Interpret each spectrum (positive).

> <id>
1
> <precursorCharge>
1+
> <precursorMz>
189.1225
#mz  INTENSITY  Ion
86.097  100  C5H12N+
189.123  78  C8H17N2O3+ precursor
147.114  7  C6H15N2O2+ (loss of C2H2O)
104.055  6
87.095  5
110.024  5
143.115  5
141.104  4
158.108  4
167.098  3
149.022  3
84.090  3
149.096  3
128.990  3
159.970  3
129.106  3
155.057  3
171.096  3
87.055  2
171.117  2
130.048  2
147.081  2
Interpretation: Likely formula C8H16N2O3 ([M+H]+, ion C8H17N2O3+). Class: Carboxylic acids and derivatives. Confidence 1.00. It comes off at 61 s.

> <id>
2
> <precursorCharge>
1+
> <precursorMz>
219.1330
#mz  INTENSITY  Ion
219.133  100  C9H19N2O4+ precursor
132.101  34  C6H14NO2+ (loss of C3H5NO2)
173.128  31  C8H17N2O2+ (loss of CH2O2)
86.097  13  C5H12N+
201.124  8  C9H17N2O3+ (loss of H2O)
195.018  3
98.975  2
133.106  2
177.009  2
87.099  1
174.134  1
136.080  1
128.103  1
173.087  1
129.101  1
158.994  1
209.982  1
Interpretation: [M+H]+ of C9H18N2O4. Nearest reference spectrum Serylleucine, CC(C)CC(NC(=O)C(N)CO)C(=O)O; the fit is partial, so an isomer is as likely. (Organic acids and derivatives / Carboxylic acids and derivatives). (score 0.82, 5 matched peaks). It comes off at 65 s.

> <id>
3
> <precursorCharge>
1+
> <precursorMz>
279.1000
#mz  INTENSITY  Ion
150.058  100  C5H12NO2S+
279.099  99  C10H19N2O5S+ precursor
133.031  27  C5H9O2S+
104.054  16  C4H10NS+
216.066  12  C9H14NO3S+ (loss of CH5NO2)
262.070  12
130.049  10  C5H8NO3+
84.044  8  C4H6NO+
110.071  7
168.070  6
121.085  5
86.098  4
148.080  4
152.036  4
195.018  4
143.080  4
215.139  4
102.054  4  C4H8NO2+
120.081  4
198.012  3
277.165  3
109.106  3
Interpretation: C10H18N2O5S, [M+H]+: gamma-Glutamylmethionine or an isomer (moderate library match). OC(=O)C(CCSC)N=C(O)CCC(N)C(=O)O. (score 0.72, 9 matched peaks). It comes off at 69 s.

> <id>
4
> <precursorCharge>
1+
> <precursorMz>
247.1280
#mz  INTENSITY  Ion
247.128  100  C10H19N2O5+ precursor
118.086  52  C5H12NO2+
229.116  30  C10H17N2O4+ (loss of H2O)
166.085  26  C9H12NO2+ (loss of CH7NO3)
212.091  22  C10H14NO4+ (loss of H2O + NH3)
141.101  22  C7H13N2O+
230.102  17  C10H16NO5+ (loss of NH3)
184.095  15  C9H14NO3+ (loss of CH5NO2)
187.106  12  C8H15N2O3+ (loss of C2H4O2)
130.048  11  C5H8NO3+
200.138  11
84.045  10  C4H6NO+
87.054  10  C3H7N2O+
228.135  7
132.101  7  C6H14NO2+
86.096  7  C5H12N+
175.108  6  C7H15N2O3+ (loss of C3H4O2)
213.093  4
98.974  4
156.102  4  C8H14NO2+ (loss of C2H5NO3)
155.116  4  C8H15N2O+ (loss of C2H4O4)
188.109  4
Interpretation: Likely formula C10H18N2O5 ([M+H]+, ion C10H19N2O5+). Class: Carboxylic acids and derivatives. Confidence 0.98. It comes off at 70 s.
Candidates for C10H18N2O5 [M+H]+, with the chance of each: gamma-glutamylvaline, CC(C)C(NC(=O)CCC(N)C(=O)O)C(=O)O (0.15); not listed (0.85)

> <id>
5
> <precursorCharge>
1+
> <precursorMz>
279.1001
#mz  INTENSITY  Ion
279.101  100  C10H19N2O5S+ precursor
150.057  92  C5H12NO2S+
104.053  31  C4H10NS+
133.030  29  C5H9O2S+
120.081  18
84.046  15
130.048  9  C5H8NO3+
262.071  8  C10H16NO5S+ (loss of NH3)
216.066  7
135.036  7
84.084  6
102.058  6
262.034  6
152.051  5
134.037  4
277.129  4
151.151  4
86.097  4
237.022  4
159.093  4
160.099  4
98.976  4
Interpretation: C10H18N2O5S, [M+H]+: gamma-Glutamylmethionine or an isomer (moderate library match). CSCCC(N=C(O)CCC(N)C(=O)O)C(=O)O. (Organic acids and derivatives / Carboxylic acids and derivatives). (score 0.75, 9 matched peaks). It comes off at 71 s.

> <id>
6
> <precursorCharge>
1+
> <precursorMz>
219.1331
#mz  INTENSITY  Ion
219.133  100  C9H19N2O4+ precursor
132.103  24  C6H14NO2+ (loss of C3H5NO2)
173.128  13  C8H17N2O2+ (loss of CH2O2)
201.121  7  C9H17N2O3+ (loss of H2O)
177.006  7
195.017  6
86.097  4  C5H12N+
148.098  3  C6H14NO3+ (loss of C3H5NO)
133.105  3
153.011  2
134.996  2
158.992  2
150.968  2
174.134  1
203.102  1  C8H15N2O4+ (loss of CH4)
107.098  1
189.976  1
130.961  1
98.974  1
202.126  1
116.987  1
118.089  1
Interpretation: Likely formula C9H18N2O4 ([M+H]+, ion C9H19N2O4+). Class: Carboxylic acids and derivatives. Confidence 0.95. It comes off at 72 s.
Candidates for C9H18N2O4 [M+H]+, with the chance of each: Serylleucine, CC(C)CC(NC(=O)C(N)CO)C(=O)O (0.33); Ser-Ile, CCC(C)C(NC(=O)C(N)CO)C(=O)O (0.09); not listed (0.58)

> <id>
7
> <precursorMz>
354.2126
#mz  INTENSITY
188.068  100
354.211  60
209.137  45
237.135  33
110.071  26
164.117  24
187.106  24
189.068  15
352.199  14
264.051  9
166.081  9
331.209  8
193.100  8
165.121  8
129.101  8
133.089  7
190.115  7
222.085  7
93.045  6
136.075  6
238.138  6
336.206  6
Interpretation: Unassigned. It comes off at 73 s.

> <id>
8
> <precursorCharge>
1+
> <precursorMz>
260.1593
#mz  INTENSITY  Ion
242.150  100  C11H20N3O3+ (loss of H2O)
243.132  86  C11H19N2O4+ (loss of NH3)
260.159  56  C11H22N3O4+ precursor
197.128  27  C10H17N2O2+ (loss of CH5NO2)
132.101  24  C6H14NO2+
244.135  22
86.097  21  C5H12N+
147.112  20  C6H15N2O2+
129.104  19
83.063  17
143.080  16  C6H11N2O2+
130.085  14  C6H12NO2+
136.074  13  C8H10NO+
195.017  12
84.079  12
215.142  12
225.124  12  C11H17N2O3+ (loss of H2O + NH3)
130.049  11  C5H8NO3+
157.129  11
84.044  10  C4H6NO+
242.106  10
196.145  9  C10H18N3O+ (loss of CH2O2 + H2O)
Interpretation: The ion is C11H22N3O4+. Class: Carboxylic acids and derivatives. Confidence 1.00. It comes off at 75 s.

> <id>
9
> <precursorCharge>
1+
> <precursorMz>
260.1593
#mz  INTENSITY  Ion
242.149  100  C11H20N3O3+ (loss of H2O)
243.131  86  C11H19N2O4+ (loss of NH3)
260.160  60  C11H22N3O4+ precursor
197.128  41  C10H17N2O2+ (loss of CH5NO2)
143.081  24  C6H11N2O2+
147.113  21  C6H15N2O2+
86.097  20  C5H12N+
84.082  19  C5H10N+
132.100  16  C6H14NO2+
83.060  10  C4H7N2+
157.134  9  C8H17N2O+
115.085  8  C5H11N2O+
187.133  8  C10H19O3+ (loss of CH3N3O)
251.144  8
185.124  8
84.043  7  C4H6NO+
130.082  6
120.080  6  C8H10N+
101.069  6
130.065  6  C9H8N+
133.104  6
169.132  6  C9H17N2O+ (loss of C2H5NO3)
Interpretation: The ion is C11H22N3O4+. Confidence 1.00. It comes off at 76 s.

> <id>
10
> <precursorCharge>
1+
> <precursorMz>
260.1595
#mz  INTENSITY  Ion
242.150  100  C11H20N3O3+ (loss of H2O)
243.134  79  C11H19N2O4+ (loss of NH3)
260.161  74  C11H22N3O4+ precursor
197.128  36  C10H17N2O2+ (loss of CH5NO2)
86.098  18
143.084  13
132.099  10
244.138  9
115.086  8  C5H11N2O+
147.113  8  C6H15N2O2+
129.066  7  C5H9N2O2+
101.070  7  C4H9N2O+
198.130  6
157.132  6  C8H17N2O+
251.152  6
84.044  6  C4H6NO+
129.100  5
187.138  5
118.085  5  C5H12NO2+
185.123  5
177.003  5
242.105  4
Interpretation: The ion is C11H22N3O4+. Class: Carboxylic acids and derivatives. Confidence 1.00. It comes off at 77 s.

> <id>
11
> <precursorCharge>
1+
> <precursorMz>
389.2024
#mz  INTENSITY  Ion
147.076  100  C5H11N2O3+
130.050  58  C5H8NO3+
389.201  53  C16H29N4O7+ precursor
371.198  38
197.130  32
387.198  30
243.129  29  C6H19N4O6+
215.138  28  C10H19N2O3+
387.273  26
203.101  24  C8H15N2O4+
200.136  20
101.072  19  C4H9N2O+
84.048  17
274.103  17  C10H16N3O6+
207.094  16
278.106  15
189.091  14  C12H13O2+
149.078  14
257.135  14  C8H21N2O7+
243.050  13  C10H11O7+
87.096  13
338.659  13
Interpretation: The ion is C16H29N4O7+. Confidence 0.93. It comes off at 77 s.
Candidates for C16H28N4O7 [M+H]+, with the chance of each: Leu-Glu-Gln, CC(C)CC(N)C(=O)NC(CCC(=O)O)C(=O)NC(CCC(N)=O)C(=O)O (0.12); Ile-Glu-Gln, CCC(C)C(N)C(=O)NC(CCC(=O)O)C(=O)NC(CCC(N)=O)C(=O)O (0.06); CC(C)CC(NC(=O)C(N)CCC(=O)NC(CCC(N)=O)C(=O)O)C(=O)O (in silico) (0.05); not listed (0.77)

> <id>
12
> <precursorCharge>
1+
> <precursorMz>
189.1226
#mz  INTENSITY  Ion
189.122  100  C8H17N2O3+ precursor
143.117  74  C7H15N2O+ (loss of CH2O2)
132.101  48  C6H14NO2+ (loss of C2H3NO)
86.097  29  C5H12N+
144.119  7
118.085  6  C5H12NO2+ (loss of C3H5NO)
171.110  5
75.056  2
147.108  2
158.103  2
129.100  2
Interpretation: The ion is C8H17N2O3+. Class: Carboxylic acids and derivatives. Confidence 1.00. It comes off at 78 s.

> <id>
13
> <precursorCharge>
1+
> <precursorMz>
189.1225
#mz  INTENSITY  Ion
189.122  100  C8H17N2O3+ precursor
143.117  93  C7H15N2O+ (loss of CH2O2)
132.102  49  C6H14NO2+ (loss of C2H3NO)
86.097  26  C5H12N+
171.111  12  C8H15N2O2+ (loss of H2O)
75.055  5  C2H7N2O+
118.087  4  C5H12NO2+ (loss of C3H5NO)
144.118  4
133.105  4
87.100  2
Interpretation: The ion is C8H17N2O3+. Class: Carboxylic acids and derivatives. Confidence 1.00. It comes off at 79 s.

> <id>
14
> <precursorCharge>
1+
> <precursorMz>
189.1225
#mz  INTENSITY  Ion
189.123  100  C8H17N2O3+ precursor
143.117  93  C7H15N2O+ (loss of CH2O2)
132.101  45  C6H14NO2+ (loss of C2H3NO)
86.097  24  C5H12N+
171.111  12  C8H15N2O2+ (loss of H2O)
144.119  8
118.086  6  C5H12NO2+ (loss of C3H5NO)
75.056  4  C2H7N2O+
133.102  2
Interpretation: The ion is C8H17N2O3+. Class: Carboxylic acids and derivatives. Confidence 1.00. It comes off at 80 s.

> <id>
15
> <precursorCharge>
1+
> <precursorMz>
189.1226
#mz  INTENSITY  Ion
189.122  100  C8H17N2O3+ precursor
143.117  88  C7H15N2O+ (loss of CH2O2)
132.101  42  C6H14NO2+ (loss of C2H3NO)
86.097  25  C5H12N+
171.113  10  C8H15N2O2+ (loss of H2O)
144.121  5
75.056  4  C2H7N2O+
118.086  3
133.103  3
87.100  2
Interpretation: Likely formula C8H16N2O3 ([M+H]+, ion C8H17N2O3+). Class: Carboxylic acids and derivatives. Confidence 1.00. It comes off at 81 s.
Candidates for C8H16N2O3 [M+H]+, with the chance of each: Gly-Ile, CCC(C)C(NC(=O)CN)C(=O)O (0.17); not listed (0.83)

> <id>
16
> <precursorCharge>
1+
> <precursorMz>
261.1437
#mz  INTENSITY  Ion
243.133  100  C11H19N2O4+ (loss of H2O)
197.127  30  C10H17N2O2+ (loss of CH2O2 + H2O)
261.145  18  C11H21N2O5+ precursor
84.045  15  C4H6NO+
132.101  15  C6H14NO2+
244.135  14
86.097  13  C5H12N+
242.148  11
147.114  7
187.140  6
195.016  6
215.136  5
185.129  4
198.130  4
129.102  3
129.066  3
136.074  3
102.054  3
244.098  2
225.123  2
Interpretation: Likely formula C11H20N2O5 ([M+H]+, ion C11H21N2O5+). Confidence 0.97. It comes off at 84 s.
Candidates for C11H20N2O5 [M+H]+, with the chance of each: Glu-Leu, CC(C)CC(NC(=O)C(N)CCC(=O)O)C(=O)O (0.17); glutamylisoleucine, CCC(C)C(NC(=O)C(N)CCC(=O)O)C(=O)O (0.14); gamma-Glutamylleucine, CC(C)CC(NC(=O)CCC(N)C(=O)O)C(=O)O (0.05); not listed (0.64)

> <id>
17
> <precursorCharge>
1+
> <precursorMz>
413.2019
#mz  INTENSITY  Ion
187.107  100  C8H15N2O3+
413.203  65  C18H29N4O7+ precursor
227.101  15  C10H15N2O4+
199.108  10  C9H15N2O3+
411.193  5
411.687  5
155.079  5  C7H11N2O2+
181.095  5
184.072  4
188.109  4
266.122  4
395.189  4
303.162  4
347.129  4
136.071  3
321.030  3
252.098  3
399.243  3
332.061  3
186.109  2
196.022  2
245.105  2
Interpretation: Likely formula C18H28N4O7 ([M+H]+, ion C18H29N4O7+). Confidence 0.92. It comes off at 86 s.
Candidates for C18H28N4O7 [M+H]+, with the chance of each: CC(NC(=O)C1CCCN1C(=O)C(CCC(=O)O)NC(=O)C1CCCN1)C(=O)O (in silico) (0.20); not listed (0.80)

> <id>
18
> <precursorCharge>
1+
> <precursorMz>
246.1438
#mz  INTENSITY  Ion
143.117  100  C7H15N2O+
171.112  84  C8H15N2O2+ (loss of C2H5NO2)
86.097  66  C5H12N+
147.113  19  C6H15N2O2+ (loss of C4H5NO2)
144.122  18
84.080  12  C5H10N+
229.114  11
129.103  9  C6H13N2O+
116.987  9
228.131  8  C10H18N3O3+ (loss of H2O)
172.111  8
118.089  6
189.119  6
84.045  6  C4H6NO+
101.070  6  C4H9N2O+
131.087  6
201.084  6
202.052  6
185.166  5
132.101  5  C6H14NO2+
130.087  5  C6H12NO2+
158.094  5
Interpretation: Likely formula C10H19N3O4 ([M+H]+, ion C10H20N3O4+). Class: Carboxylic acids and derivatives. Confidence 0.97. It comes off at 89 s.

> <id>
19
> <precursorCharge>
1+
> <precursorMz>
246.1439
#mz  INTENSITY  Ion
171.112  100  C8H15N2O2+ (loss of C2H5NO2)
143.117  93  C7H15N2O+
246.144  39  C10H20N3O4+ precursor
86.097  33  C5H12N+
175.118  8
236.149  8
84.081  8  C5H10N+
147.110  7
189.124  7
172.114  7
110.072  6
158.092  6  C6H12N3O2+ (loss of C4H8O2)
144.120  6
228.133  5  C10H18N3O3+ (loss of H2O)
129.104  5
120.083  5
130.085  5  C6H12NO2+
157.128  4
116.072  4
244.164  3
195.014  3
84.043  3
Interpretation: Likely formula C10H19N3O4 ([M+H]+, ion C10H20N3O4+). Confidence 0.98. It comes off at 90 s.

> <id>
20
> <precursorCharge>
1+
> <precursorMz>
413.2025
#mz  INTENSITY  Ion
187.107  100  C8H15N2O3+
413.204  80  C18H29N4O7+ precursor
199.107  15  C9H15N2O3+
227.102  12  C10H15N2O4+
188.107  8  C12H14NO+
209.092  5  C10H13N2O3+
411.227  4
316.153  2
258.152  2
143.116  2
280.103  2
189.110  2
258.127  2
Interpretation: Likely formula C18H28N4O7 ([M+H]+, ion C18H29N4O7+). Class: Polypeptides. Confidence 0.95. It comes off at 90 s.
Candidates for C18H28N4O7 [M+H]+, with the chance of each: CC(NC(=O)C1CCCN1C(=O)C(CCC(=O)O)NC(=O)C1CCCN1)C(=O)O (in silico) (0.20); not listed (0.80)

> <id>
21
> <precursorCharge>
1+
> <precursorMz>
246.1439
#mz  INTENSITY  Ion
143.118  100  C7H15N2O+
171.113  70  C8H15N2O2+ (loss of C2H5NO2)
86.097  63  C5H12N+
147.109  22
110.070  18  C5H8N3+
175.118  17
130.084  15  C6H12NO2+
129.100  13
229.115  12  C10H17N2O4+ (loss of NH3)
201.122  11  C9H17N2O3+ (loss of CH3NO)
177.006  11
84.082  11
98.975  10
236.145  10
223.154  9
156.046  8
187.142  8  C9H19N2O2+ (loss of CHNO2)
172.118  8
228.119  7
118.087  7  C5H12NO2+
115.084  7
157.131  7
Interpretation: Likely formula C10H19N3O4 ([M+H]+, ion C10H20N3O4+). Class: Carboxylic acids and derivatives. Confidence 0.94. It comes off at 91 s.

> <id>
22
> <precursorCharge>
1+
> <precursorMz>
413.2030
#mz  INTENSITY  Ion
187.107  100  C8H15N2O3+
413.203  94  C18H29N4O7+ precursor
227.102  16  C10H15N2O4+
199.105  13
188.109  6
200.112  4
127.086  3
395.190  3
155.082  3
181.097  3
209.091  2
228.101  2
Interpretation: Likely formula C18H28N4O7 ([M+H]+, ion C18H29N4O7+). Class: Polypeptides. Confidence 0.97. It comes off at 92 s.
Candidates for C18H28N4O7 [M+H]+, with the chance of each: CC(NC(=O)C1CCCN1C(=O)C(CCC(=O)O)NC(=O)C1CCCN1)C(=O)O (in silico) (0.20); not listed (0.80)

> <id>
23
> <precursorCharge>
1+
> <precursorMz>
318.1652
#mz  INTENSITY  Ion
201.086  100  C8H13N2O4+
173.092  58  C7H13N2O3+
318.165  35  C13H24N3O6+ precursor
173.128  25  C8H17N2O2+
118.086  22  C5H12NO2+
102.055  20  C4H8NO2+
86.097  17  C5H12N+
229.118  16  C10H17N2O4+ (loss of C3H7NO2)
155.081  14  C7H11N2O2+
201.122  13  C9H17N2O3+
183.113  13  C9H15N2O2+
175.112  10  C12H15O+
202.091  10
84.045  9  C4H6NO+
197.126  8  C10H17N2O2+
300.158  7
316.182  6
83.061  6  C4H7N2+
316.155  6
130.086  6  C6H12NO2+
187.092  6
299.172  5
Interpretation: Likely formula C13H23N3O6 ([M+H]+, ion C13H24N3O6+). Confidence 0.97. It comes off at 92 s.

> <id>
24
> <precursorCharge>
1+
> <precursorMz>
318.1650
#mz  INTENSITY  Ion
201.086  100  C8H13N2O4+
173.091  46  C7H13N2O3+
173.128  43  C8H17N2O2+
102.055  33  C4H8NO2+
201.123  30  C9H17N2O3+
318.165  29  C13H24N3O6+ precursor
300.153  22  C13H22N3O5+ (loss of H2O)
118.086  20  C5H12NO2+
86.097  18  C5H12N+
229.117  17  C10H17N2O4+ (loss of C3H7NO2)
175.108  16  C7H15N2O3+
187.090  15
130.086  13  C6H12NO2+
155.079  11
203.098  11
84.081  10  C5H10N+
129.102  10  C6H13N2O+
183.114  8
202.088  8
84.045  8  C4H6NO+
141.103  7
247.127  7  C10H19N2O5+ (loss of C3H5NO)
Interpretation: Likely formula C13H23N3O6 ([M+H]+, ion C13H24N3O6+). Confidence 0.97. It comes off at 93 s.

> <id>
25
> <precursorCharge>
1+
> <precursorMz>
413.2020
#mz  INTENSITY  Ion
187.107  100  C8H15N2O3+
413.202  79  C18H29N4O7+ precursor
199.106  21  C9H15N2O3+
204.086  19  C8H14NO5+
227.100  17  C10H15N2O4+
250.128  17  C10H20NO6+
188.112  10
126.055  9  C6H8NO2+
127.089  7
144.066  7  C6H10NO3+
209.091  6  C10H13N2O3+
155.079  5
186.074  5
298.140  5  C13H20N3O5+
342.162  4
411.231  3
129.102  3
245.110  3
410.721  3
90.055  3
203.102  3
205.088  3
Interpretation: Likely formula C18H28N4O7 ([M+H]+, ion C18H29N4O7+). Confidence 0.95. It comes off at 93 s.
Candidates for C18H28N4O7 [M+H]+, with the chance of each: CC(NC(=O)C1CCCN1C(=O)C(CCC(=O)O)NC(=O)C1CCCN1)C(=O)O (in silico) (0.16); not listed (0.84)

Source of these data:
Organism or sample type: Mus musculus
Instrument: maXis
Preparation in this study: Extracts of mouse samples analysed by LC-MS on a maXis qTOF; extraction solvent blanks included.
Genotype: wild type
Model: MUP-uPA
Project: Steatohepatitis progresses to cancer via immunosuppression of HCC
Tags: HCC, NAFLD, NASH
MassIVE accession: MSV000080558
